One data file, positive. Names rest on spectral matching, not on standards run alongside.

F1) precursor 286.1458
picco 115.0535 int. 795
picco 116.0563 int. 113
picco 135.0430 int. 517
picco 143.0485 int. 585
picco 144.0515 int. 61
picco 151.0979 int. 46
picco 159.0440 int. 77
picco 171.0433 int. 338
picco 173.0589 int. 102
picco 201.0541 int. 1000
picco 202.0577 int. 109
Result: Neutral formula C17H19NO3 ([M+H]+); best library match Piperine, SMILES O=C(C=CC=Cc1ccc2c(c1)OCO2)N1CCCCC1. (Alkaloids and derivatives). Elutes at 5.5 min.
Peak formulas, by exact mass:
  115.0535: C9H7+
  135.0430: C8H7O2+
  143.0485: C10H7O+
  159.0440: C10H7O2+
  171.0433: C11H7O2+
  173.0589: C11H9O2+
  201.0541: C12H9O3+

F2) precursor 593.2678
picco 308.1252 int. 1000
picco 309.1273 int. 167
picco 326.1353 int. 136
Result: The ion is C34H38N2NaO6+. Elutes at 5.6 min.

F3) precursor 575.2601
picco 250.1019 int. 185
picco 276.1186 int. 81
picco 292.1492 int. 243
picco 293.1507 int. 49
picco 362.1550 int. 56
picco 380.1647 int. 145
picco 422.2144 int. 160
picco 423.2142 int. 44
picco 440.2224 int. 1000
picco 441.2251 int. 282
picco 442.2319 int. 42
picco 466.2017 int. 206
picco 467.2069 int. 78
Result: C33H35FN2O6, [M+H]+: para-Hydroxyatorvastatin or an isomer (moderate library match). CC(C)c1c(C(=O)Nc2ccc(O)cc2)c(-c2ccccc2)c(-c2ccc(F)cc2)n1CCC(O)CC(O)CC(=O)O The spectrum does not separate it from ortho-Hydroxyatorvastatin (CC(C)c1c(C(=O)Nc2ccccc2O)c(-c2ccccc2)c(-c2ccc(F)cc2)n1CCC(O)CC(O)CC(=O)O). Elutes at 5.7 min.
Peak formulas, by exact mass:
  250.1019: C17H13FN+
  292.1492: C20H19FN+
  422.2144: C29H27FN2+•

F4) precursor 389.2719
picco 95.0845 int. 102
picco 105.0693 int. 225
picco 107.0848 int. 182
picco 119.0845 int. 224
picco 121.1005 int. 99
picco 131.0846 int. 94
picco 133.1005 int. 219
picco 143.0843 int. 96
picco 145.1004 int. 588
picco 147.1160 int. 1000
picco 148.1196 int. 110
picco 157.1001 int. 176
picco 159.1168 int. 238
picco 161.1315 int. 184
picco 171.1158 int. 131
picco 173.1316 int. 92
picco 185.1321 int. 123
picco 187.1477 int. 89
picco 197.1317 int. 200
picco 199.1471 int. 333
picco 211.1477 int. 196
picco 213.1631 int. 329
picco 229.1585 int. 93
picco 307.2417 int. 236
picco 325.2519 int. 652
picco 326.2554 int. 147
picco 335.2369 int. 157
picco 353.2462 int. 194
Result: The ion is C24H37O4+. Likely class: Steroids and steroid derivatives. Elutes at 5.8 min.
Peak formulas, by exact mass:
  95.0845: C7H11+
  105.0693: C8H9+
  107.0848: C8H11+
  119.0845: C9H11+
  121.1005: C9H13+
  131.0846: C10H11+
  133.1005: C10H13+
  143.0843: C11H11+
  145.1004: C11H13+
  147.1160: C11H15+
  157.1001: C12H13+
  159.1168: C12H15+
  161.1315: C12H17+
  171.1158: C13H15+
  173.1316: C13H17+
  185.1321: C14H17+
  187.1477: C14H19+
  197.1317: C15H17+
  199.1471: C15H19+
  211.1477: C16H19+
  213.1631: C16H21+
  307.2417: C23H31+
  325.2519: C23H33O+
  353.2462: C24H33O2+

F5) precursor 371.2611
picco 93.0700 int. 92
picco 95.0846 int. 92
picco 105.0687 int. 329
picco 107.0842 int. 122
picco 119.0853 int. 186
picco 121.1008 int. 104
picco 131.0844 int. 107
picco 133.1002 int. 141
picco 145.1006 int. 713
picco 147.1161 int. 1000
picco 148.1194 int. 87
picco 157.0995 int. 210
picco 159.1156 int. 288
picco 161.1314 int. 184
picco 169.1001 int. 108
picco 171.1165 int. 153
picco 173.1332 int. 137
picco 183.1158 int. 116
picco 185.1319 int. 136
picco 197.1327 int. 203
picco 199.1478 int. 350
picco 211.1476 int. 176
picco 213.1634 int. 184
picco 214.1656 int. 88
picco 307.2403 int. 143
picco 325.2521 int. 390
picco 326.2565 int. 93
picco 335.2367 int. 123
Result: The ion is C24H35O3+. Likely class: Steroids and steroid derivatives. Elutes at 5.8 min.
Peak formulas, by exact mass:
  93.0700: C7H9+
  95.0846: C7H11+
  105.0687: C8H9+
  107.0842: C8H11+
  119.0853: C9H11+
  121.1008: C9H13+
  131.0844: C10H11+
  133.1002: C10H13+
  145.1006: C11H13+
  147.1161: C11H15+
  157.0995: C12H13+
  159.1156: C12H15+
  161.1314: C12H17+
  169.1001: C13H13+
  171.1165: C13H15+
  183.1158: C14H15+
  185.1319: C14H17+
  199.1478: C15H19+
  211.1476: C16H19+
  213.1634: C16H21+
  307.2403: C23H31+
  325.2521: C23H33O+

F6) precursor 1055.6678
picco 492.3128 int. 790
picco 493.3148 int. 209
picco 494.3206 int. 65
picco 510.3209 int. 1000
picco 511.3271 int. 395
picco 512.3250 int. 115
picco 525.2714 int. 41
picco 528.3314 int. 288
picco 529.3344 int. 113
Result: The ion is C62H91N2O12+. Elutes at 5.8 min.
Possible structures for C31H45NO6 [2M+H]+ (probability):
  CC(CCC(=O)Nc1ccc(O)c(C(=O)O)c1)C1CCC2C3CCC4CC(O)CCC4(C)C3CC(O)C12C (in silico) 18%
  CC(CCC(=O)Nc1ccc(O)c(C(=O)O)c1)C1CCC2C3C(O)CC4CC(O)CCC4(C)C3CCC12C 6%
  none of these 76%
Peak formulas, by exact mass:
  492.3128: C24H46NO9+

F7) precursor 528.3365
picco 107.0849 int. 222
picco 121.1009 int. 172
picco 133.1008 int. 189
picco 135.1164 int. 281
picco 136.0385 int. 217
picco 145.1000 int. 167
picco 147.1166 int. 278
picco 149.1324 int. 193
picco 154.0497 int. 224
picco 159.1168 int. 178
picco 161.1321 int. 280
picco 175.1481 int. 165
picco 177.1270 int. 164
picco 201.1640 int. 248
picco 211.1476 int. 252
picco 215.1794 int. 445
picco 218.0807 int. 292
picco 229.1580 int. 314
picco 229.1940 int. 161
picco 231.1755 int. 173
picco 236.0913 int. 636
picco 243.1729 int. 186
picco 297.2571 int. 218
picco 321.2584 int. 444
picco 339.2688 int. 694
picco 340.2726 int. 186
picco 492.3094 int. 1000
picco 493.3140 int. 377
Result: The ion is C31H46NO6+. Likely class: Steroids and steroid derivatives. Elutes at 5.8 min.
Peak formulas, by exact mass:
  107.0849: C8H11+
  121.1009: C9H13+
  133.1008: C10H13+
  135.1164: C10H15+
  136.0385: C7H6NO2+
  145.1000: C11H13+
  147.1166: C11H15+
  149.1324: C11H17+
  154.0497: C7H8NO3+
  159.1168: C12H15+
  161.1321: C12H17+
  177.1270: C12H17O+
  211.1476: C16H19+
  218.0807: C12H12NO3+
  229.1580: C16H21O+
  229.1940: C17H25+
  236.0913: C12H14NO4+
  243.1729: C17H23O+
  297.2571: C22H33+
  492.3094: C31H42NO4+

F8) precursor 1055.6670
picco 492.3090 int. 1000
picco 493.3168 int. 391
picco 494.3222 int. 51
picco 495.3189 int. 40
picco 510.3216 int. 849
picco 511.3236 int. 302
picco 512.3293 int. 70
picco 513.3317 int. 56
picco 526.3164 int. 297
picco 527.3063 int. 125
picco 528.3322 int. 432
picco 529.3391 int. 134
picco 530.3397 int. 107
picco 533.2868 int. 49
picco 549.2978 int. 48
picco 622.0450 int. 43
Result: The ion is C62H91N2O12+. Elutes at 5.9 min.
Possible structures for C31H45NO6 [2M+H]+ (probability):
  CC(CCC(=O)Nc1ccc(O)c(C(=O)O)c1)C1CCC2C3CCC4CC(O)CCC4(C)C3CC(O)C12C (in silico) 18%
  CC(CCC(=O)Nc1ccc(O)c(C(=O)O)c1)C1CCC2C3C(O)CC4CC(O)CCC4(C)C3CCC12C 6%
  none of these 76%
Peak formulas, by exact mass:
  492.3090: C31H42NO4+
  493.3168: C34H41N2O+
  510.3216: C34H42N2O2+•

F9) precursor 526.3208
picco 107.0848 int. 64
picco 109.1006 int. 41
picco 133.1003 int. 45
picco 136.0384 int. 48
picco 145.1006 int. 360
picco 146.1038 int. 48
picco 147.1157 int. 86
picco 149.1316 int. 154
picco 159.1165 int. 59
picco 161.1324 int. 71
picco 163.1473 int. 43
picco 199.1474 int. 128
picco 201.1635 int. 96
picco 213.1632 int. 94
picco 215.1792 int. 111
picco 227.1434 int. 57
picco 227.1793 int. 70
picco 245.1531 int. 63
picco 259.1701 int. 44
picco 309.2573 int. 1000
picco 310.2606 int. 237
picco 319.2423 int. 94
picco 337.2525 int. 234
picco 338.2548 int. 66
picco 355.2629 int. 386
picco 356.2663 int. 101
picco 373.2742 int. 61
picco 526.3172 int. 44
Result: Level 4: C28H48NO6S+. Elutes at 5.9 min.
Peak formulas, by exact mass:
  107.0848: C8H11+
  109.1006: C8H13+
  133.1003: C10H13+
  136.0384: C7H6NO2+
  145.1006: C11H13+
  147.1157: C11H15+
  149.1316: C11H17+
  159.1165: C12H15+
  161.1324: C12H17+
  163.1473: C12H19+
  199.1474: C15H19+
  201.1635: C15H21+
  213.1632: C16H21+
  215.1792: C16H23+
  245.1531: C16H21O2+
  259.1701: C14H27O2S+
  309.2573: C23H33+
  319.2423: C21H35S+
  337.2525: C21H37OS+
  355.2629: C21H39O2S+
  373.2742: C21H41O3S+
  526.3172: precursor

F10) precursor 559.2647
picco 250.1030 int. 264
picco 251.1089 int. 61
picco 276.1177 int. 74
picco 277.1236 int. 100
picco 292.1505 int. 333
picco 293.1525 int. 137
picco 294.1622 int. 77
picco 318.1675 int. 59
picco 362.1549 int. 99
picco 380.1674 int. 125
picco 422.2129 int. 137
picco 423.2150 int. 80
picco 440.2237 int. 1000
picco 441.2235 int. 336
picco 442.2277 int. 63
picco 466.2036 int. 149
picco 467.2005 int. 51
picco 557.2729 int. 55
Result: C33H36FN2O5+; most likely C33H35FN2O5 as [M+H]+. No structure assigned. Likely class: Pyrroles. Elutes at 5.9 min.
Peak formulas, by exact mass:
  276.1177: C19H15FN+
  277.1236: C19H16FN+•
  294.1622: C20H21FN+
  318.1675: C18H24NO4+
  380.1674: C26H21FN2+•
  422.2129: C29H27FN2+•
  423.2150: C26H31O5+
  466.2036: C30H27FN2O2+•
  467.2005: C31H28FO3+

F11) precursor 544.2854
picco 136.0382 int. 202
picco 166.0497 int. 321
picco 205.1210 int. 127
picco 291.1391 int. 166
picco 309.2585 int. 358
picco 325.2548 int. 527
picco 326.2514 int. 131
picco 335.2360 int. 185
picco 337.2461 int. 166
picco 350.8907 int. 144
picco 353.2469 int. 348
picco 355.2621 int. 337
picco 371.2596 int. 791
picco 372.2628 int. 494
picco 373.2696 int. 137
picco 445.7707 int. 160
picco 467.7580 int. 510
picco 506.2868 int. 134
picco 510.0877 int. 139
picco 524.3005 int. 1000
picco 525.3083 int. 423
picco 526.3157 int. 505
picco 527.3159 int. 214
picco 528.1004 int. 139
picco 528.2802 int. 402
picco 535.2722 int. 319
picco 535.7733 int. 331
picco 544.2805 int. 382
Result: Not annotated. Elutes at 5.9 min.

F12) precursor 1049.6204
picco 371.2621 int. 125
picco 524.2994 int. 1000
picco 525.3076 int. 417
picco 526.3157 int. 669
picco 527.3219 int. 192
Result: No annotation. Elutes at 5.9 min.

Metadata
Organism or sample type: Homo sapiens
Acquired on: maXis
Study design: Untargeted metabolomics of human fecal samples from people with inflammatory bowel disease (Crohn's disease, ulcerative colitis) and healthy people, to relate metabolite profiles to disease group and severity. Runs include extraction blanks, no-injection blanks and standard mixes.
Preparation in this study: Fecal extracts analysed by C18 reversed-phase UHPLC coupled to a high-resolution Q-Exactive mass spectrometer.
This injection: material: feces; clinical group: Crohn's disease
Dataset: IBD Severity Part 2 Human Samples
